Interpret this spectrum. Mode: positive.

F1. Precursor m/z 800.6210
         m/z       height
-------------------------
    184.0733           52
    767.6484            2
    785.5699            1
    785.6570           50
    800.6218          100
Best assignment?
Ion formula probably C45H87NO8P+. It comes off at 428 s.
Peak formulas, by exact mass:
  800.6218: precursor
  184.0733: C5H15NO4P+

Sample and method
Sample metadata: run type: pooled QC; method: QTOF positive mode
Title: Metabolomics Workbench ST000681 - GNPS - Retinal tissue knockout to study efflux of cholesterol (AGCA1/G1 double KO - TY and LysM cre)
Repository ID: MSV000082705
